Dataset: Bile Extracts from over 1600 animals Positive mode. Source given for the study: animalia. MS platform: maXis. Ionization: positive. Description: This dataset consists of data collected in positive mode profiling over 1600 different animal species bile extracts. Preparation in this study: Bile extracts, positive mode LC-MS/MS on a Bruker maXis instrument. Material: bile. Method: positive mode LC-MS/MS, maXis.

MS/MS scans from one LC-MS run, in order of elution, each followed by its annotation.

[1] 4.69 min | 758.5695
Mz = 148.0044 h = 5
Mz = 184.0743 h = 100 assignment = C5H15NO4P+
Mz = 185.0776 h = 6
Mz = 201.1618 h = 2
Mz = 208.0644 h = 2
Mz = 215.1814 h = 3
Mz = 339.2696 h = 4
Mz = 462.2703 h = 4
Mz = 464.2827 h = 47 assignment = C22H43NO7P+
Mz = 465.2841 h = 12
Mz = 466.2710 h = 3
Mz = 482.2982 h = 3
Mz = 486.2668 h = 21
Mz = 487.2609 h = 5
Mz = 504.2768 h = 12 assignment = C24H43NO8P+
Mz = 505.2709 h = 3
Mz = 522.2850 h = 15
Mz = 523.2869 h = 4
Best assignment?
[M+H]+ of PC 34:2, C42H80NO8P (rule-based lipid annotation).

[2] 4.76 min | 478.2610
Mz = 126.0231 h = 80 assignment = C2H8NO3S+
Mz = 147.1199 h = 24 assignment = C8H19S+
Mz = 159.1204 h = 31 assignment = C9H19S+
Mz = 161.0963 h = 23 assignment = C11H13O+
Mz = 173.0991 h = 22 assignment = C9H17OS+
Mz = 175.1160 h = 30 assignment = C9H19OS+
Mz = 175.1483 h = 33 assignment = C13H19+
Mz = 177.1300 h = 51 assignment = C9H21OS+
Mz = 189.1273 h = 22 assignment = C13H17O+
Mz = 199.1477 h = 36 assignment = C15H19+
Mz = 208.0653 h = 65 assignment = C7H14NO4S+
Mz = 217.1593 h = 84 assignment = C15H21O+
Mz = 229.1599 h = 24 assignment = C16H21O+
Mz = 257.1913 h = 28 assignment = C18H25O+
Mz = 335.2365 h = 67 assignment = C24H31O+
Mz = 353.2472 h = 100 assignment = C24H33O2+
Mz = 354.2484 h = 25
Mz = 478.2576 h = 48
What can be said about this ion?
Likely formula C26H39NO5S ([M+H]+, ion C26H40NO5S+). Likely class: Steroids and steroid derivatives. Estimated probability 0.91.
Candidates, with the chance of each: CC(CCC(=O)NCCS(=O)(=O)O)C1CCC2C3C=CC4=CC(=O)CCC4(C)C3CCC12C as [M+H]+ (in silico) (0.17); CC(CCC(=O)NCCS(=O)(=O)O)C1CCC2C3C(O)CC4=CC(=O)CCC4(C)C3CCC12C as [M+H-H2O]+ (0.06); something else (0.77)

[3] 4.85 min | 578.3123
Mz = 126.0240 h = 9
Mz = 145.1018 h = 6 assignment = C11H13+
Mz = 148.0060 h = 100 assignment = C4H6NO3S+
Mz = 159.1173 h = 6 assignment = C12H15+
Mz = 199.1508 h = 7 assignment = C12H23S+
Mz = 213.1646 h = 7 assignment = C16H21+
Mz = 250.1137 h = 6 assignment = C10H20NO4S+
Mz = 379.2958 h = 20 assignment = C25H40NaO+
Mz = 380.3006 h = 15
Mz = 504.3131 h = 67 assignment = C27H47NNaO4S+
Mz = 505.3168 h = 39
Mz = 506.3146 h = 12
Mz = 522.3296 h = 6
Mz = 524.2761 h = 6
Mz = 526.2951 h = 77
Mz = 527.2986 h = 21
Mz = 544.3068 h = 30
Mz = 562.3151 h = 10
What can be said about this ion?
Likely formula C29H49NO7S ([M+Na]+, ion C29H49NNaO7S+). Likely class: Steroids and steroid derivatives. Estimated probability 0.92.

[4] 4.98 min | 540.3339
Mz = 121.1050 h = 27
Mz = 126.0236 h = 100 assignment = C2H8NO3S+
Mz = 145.1009 h = 36 assignment = C11H13+
Mz = 147.1189 h = 34
Mz = 159.1172 h = 46 assignment = C12H15+
Mz = 175.1480 h = 35 assignment = C13H19+
Mz = 199.1508 h = 29 assignment = C12H23S+
Mz = 201.1647 h = 69 assignment = C15H21+
Mz = 213.1684 h = 36 assignment = C13H25S+
Mz = 215.1817 h = 31
Mz = 227.1806 h = 35 assignment = C17H23+
Mz = 236.0592 h = 60 assignment = C8H14NO5S+
Mz = 250.1128 h = 30 assignment = C10H20NO4S+
Mz = 253.1998 h = 41 assignment = C16H29S+
Mz = 255.2085 h = 40
Mz = 321.2633 h = 34
Mz = 379.2995 h = 43 assignment = C27H39O+
Mz = 504.3113 h = 80 assignment = C29H46NO4S+
What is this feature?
Ion formula C29H50NO6S+; adduct and structure open. Estimated probability 0.98.

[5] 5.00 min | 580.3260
Mz = 148.0062 h = 100 assignment = C4H6NO3S+
Mz = 149.0060 h = 4
Mz = 149.9980 h = 6 assignment = C5H5NNaOS+
Mz = 173.9802 h = 5
Mz = 258.0453 h = 3
Mz = 417.2810 h = 4
Mz = 524.2861 h = 10
Mz = 525.2944 h = 3
Mz = 526.2957 h = 28
Mz = 527.2961 h = 11
Mz = 538.2448 h = 6
Mz = 542.2925 h = 29
Mz = 543.2885 h = 10
Mz = 544.3062 h = 45
Mz = 545.3104 h = 16
Mz = 560.3035 h = 3
Mz = 562.3175 h = 7 assignment = C29H49NNaO6S+
Mz = 578.2814 h = 3
Annotation?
Likely formula C29H51NO7S ([M+Na]+, ion C29H51NNaO7S+). Estimated probability 0.92.
Candidates for C29H51NO7S [M+Na]+, with the chance of each: CC(CCCC(C)C1CCC2C3C(O)CC4CC(O)CCC4(C)C3CC(O)C12C)C(=O)NCCS(=O)(=O)O (0.30); something else (0.70)

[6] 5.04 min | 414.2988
Mz = 107.0885 h = 37
Mz = 133.1003 h = 31 assignment = C10H13+
Mz = 135.1192 h = 33
Mz = 145.1047 h = 35
Mz = 147.1169 h = 37 assignment = C11H15+
Mz = 159.1165 h = 35 assignment = C12H15+
Mz = 161.1336 h = 43 assignment = C12H17+
Mz = 173.1321 h = 28 assignment = C13H17+
Mz = 175.1495 h = 31 assignment = C13H19+
Mz = 185.1357 h = 34
Mz = 199.1491 h = 38 assignment = C15H19+
Mz = 201.1644 h = 100 assignment = C15H21+
Mz = 211.1479 h = 29 assignment = C16H19+
Mz = 213.1658 h = 41 assignment = C16H21+
Mz = 215.1820 h = 60 assignment = C16H23+
Mz = 321.2532 h = 47
Mz = 339.2634 h = 47
Mz = 414.3012 h = 33 assignment = C26H40NO3+ (precursor)
What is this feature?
Ion formula C26H40NO3+; adduct and structure open. Possibly formed in the source. Estimated probability 1.00.

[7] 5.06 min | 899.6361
Mz = 158.0778 h = 4
Mz = 175.1490 h = 4
Mz = 201.1647 h = 3
Mz = 215.1766 h = 3
Mz = 321.2552 h = 3
Mz = 339.2660 h = 9
Mz = 340.2744 h = 3
Mz = 414.2995 h = 100 assignment = C26H40NO3+
Mz = 415.3016 h = 25
Mz = 416.3027 h = 3
Mz = 432.3134 h = 21 assignment = C26H42NO4+
Mz = 433.3095 h = 6
Which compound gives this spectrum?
Ion formula C52H87N2O10+; adduct and structure open. Estimated probability 1.00.
Candidates for C26H43NO5 [2M+H]+, with the chance of each: glycodeoxycholic acid, CC(CCC(=O)NCC(=O)O)C1CCC2C3CCC4CC(O)CCC4(C)C3CC(O)C12C (0.30); Glycoursodeoxycholic acid, CC(CCC(=O)NCC(=O)O)C1CCC2C3C(O)CC4CC(O)CCC4(C)C3CCC12C (0.29); Glycohyodeoxycholic acid, CC(CCC(=O)NCC(=O)O)C1CCC2C3CC(O)C4CC(O)CCC4(C)C3CCC12C (0.04); something else (0.37)

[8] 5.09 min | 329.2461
Mz = 105.0688 h = 23 assignment = C8H9+
Mz = 107.0891 h = 47
Mz = 119.0882 h = 27
Mz = 121.1030 h = 40 assignment = C9H13+
Mz = 133.1045 h = 18
Mz = 135.1180 h = 20 assignment = C10H15+
Mz = 145.0966 h = 21
Mz = 147.1177 h = 48 assignment = C11H15+
Mz = 149.1356 h = 28
Mz = 159.1196 h = 21
Mz = 161.1352 h = 36
Mz = 163.1491 h = 28 assignment = C12H19+
Mz = 173.1316 h = 47 assignment = C13H17+
Mz = 175.1485 h = 22 assignment = C13H19+
Mz = 187.1487 h = 41 assignment = C14H19+
Mz = 201.1668 h = 17
Mz = 255.2105 h = 100 assignment = C19H27+
Mz = 256.2061 h = 20
Identity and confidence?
Ion formula C22H33O2+; adduct and structure open. Likely class: Steroids and steroid derivatives. Estimated probability 1.00.

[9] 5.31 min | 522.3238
Mz = 126.0233 h = 54
Mz = 145.1029 h = 64 assignment = C11H13+
Mz = 147.1175 h = 44 assignment = C11H15+
Mz = 159.1179 h = 65 assignment = C12H15+
Mz = 161.1339 h = 58 assignment = C12H17+
Mz = 173.1365 h = 44 assignment = C10H21S+
Mz = 175.1496 h = 34 assignment = C13H19+
Mz = 184.0742 h = 38
Mz = 187.1501 h = 39 assignment = C14H19+
Mz = 189.1627 h = 30 assignment = C14H21+
Mz = 201.1650 h = 100 assignment = C15H21+
Mz = 215.1807 h = 56 assignment = C16H23+
Mz = 255.2096 h = 42 assignment = C19H27+
Mz = 283.2414 h = 46 assignment = C21H31+
Mz = 379.3037 h = 43
Mz = 381.3112 h = 34
Mz = 504.3075 h = 53
Mz = 506.3333 h = 43
What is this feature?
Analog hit: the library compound | CC(CCC(O)C(C)C(=O)O)C1CCC2C3C(O)CC4CC(O)CCC4(C)C3CCC12C | [M+H-2H2O]+ | delta +107.0041 | +C2H5NO2S. Ion formula C29H48NO5S+. The scaffold is a hypothesis.

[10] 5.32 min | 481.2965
Mz = 107.0889 h = 19
Mz = 145.1012 h = 26 assignment = C11H13+
Mz = 147.1192 h = 26 assignment = C8H19S+
Mz = 159.1172 h = 35 assignment = C12H15+
Mz = 173.1354 h = 33 assignment = C10H21S+
Mz = 187.1475 h = 19 assignment = C14H19+
Mz = 199.1502 h = 29
Mz = 213.1624 h = 38 assignment = C16H21+
Mz = 215.1815 h = 18
Mz = 227.1806 h = 26 assignment = C17H23+
Mz = 241.1967 h = 20 assignment = C18H25+
Mz = 253.1957 h = 20 assignment = C19H25+
Mz = 255.2101 h = 36 assignment = C19H27+
Mz = 365.3185 h = 100
Mz = 366.3188 h = 27
Mz = 383.3294 h = 54 assignment = C27H43O+
Mz = 463.2885 h = 57 assignment = C27H43O4S+
Mz = 464.2892 h = 20
Identity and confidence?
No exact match. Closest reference: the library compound, CC(CCCC(C)(O)COS(=O)(=O)O)C1CCC2C3C(O)CC4CC(O)CCC4(C)C3CC(O)C12C ([M+H-2H2O]+ 497.2931), shifted by -15.9949 (-O). Ion formula C27H45O5S+. The link is tentative.

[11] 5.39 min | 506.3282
Mz = 107.0888 h = 24
Mz = 119.0884 h = 26 assignment = C6H15S+
Mz = 121.1032 h = 28
Mz = 126.0237 h = 51 assignment = C2H8NO3S+
Mz = 133.1034 h = 24 assignment = C7H17S+
Mz = 135.1193 h = 30
Mz = 147.1197 h = 32 assignment = C8H19S+
Mz = 161.1326 h = 35 assignment = C12H17+
Mz = 163.1516 h = 26
Mz = 175.1509 h = 34 assignment = C10H23S+
Mz = 189.1652 h = 27 assignment = C14H21+
Mz = 201.1649 h = 90 assignment = C15H21+
Mz = 203.1800 h = 30 assignment = C15H23+
Mz = 215.1812 h = 100 assignment = C16H23+
Mz = 243.2084 h = 25
Mz = 250.1131 h = 47 assignment = C10H20NO4S+
Mz = 381.3163 h = 44
Mz = 506.3301 h = 59 assignment = C29H48NO4S+ (precursor)
Best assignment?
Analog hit: Taurodeoxycholic acid | CC(CCC(=O)NCCS(=O)(=O)O)C1CCC2C3CCC4CC(O)CCC4(C)C3CC(O)C12C | [M+H-2H2O]+ | delta +42.0470 | +C3H6. Ion formula C29H48NO4S+. The scaffold is a hypothesis.

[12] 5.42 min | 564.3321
Mz = 142.9409 h = 27 assignment = C2NaO4S+
Mz = 148.0045 h = 100
Mz = 149.0091 h = 5
Mz = 150.0038 h = 5 assignment = C3H4NO6+
Mz = 352.1533 h = 3
Mz = 354.1723 h = 3
Mz = 366.1749 h = 4
Mz = 402.3134 h = 5
Mz = 526.2972 h = 9
Mz = 527.2938 h = 4
Mz = 528.2054 h = 6
Mz = 528.3102 h = 100
Mz = 529.3126 h = 34
Mz = 530.3107 h = 9
Mz = 546.3220 h = 8 assignment = C29H49NNaO5S+
Mz = 547.3261 h = 4
Mz = 561.2769 h = 9
Mz = 562.2828 h = 7
What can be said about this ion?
Likely formula C29H51NO6S ([M+Na]+, ion C29H51NNaO6S+). Estimated probability 0.96.
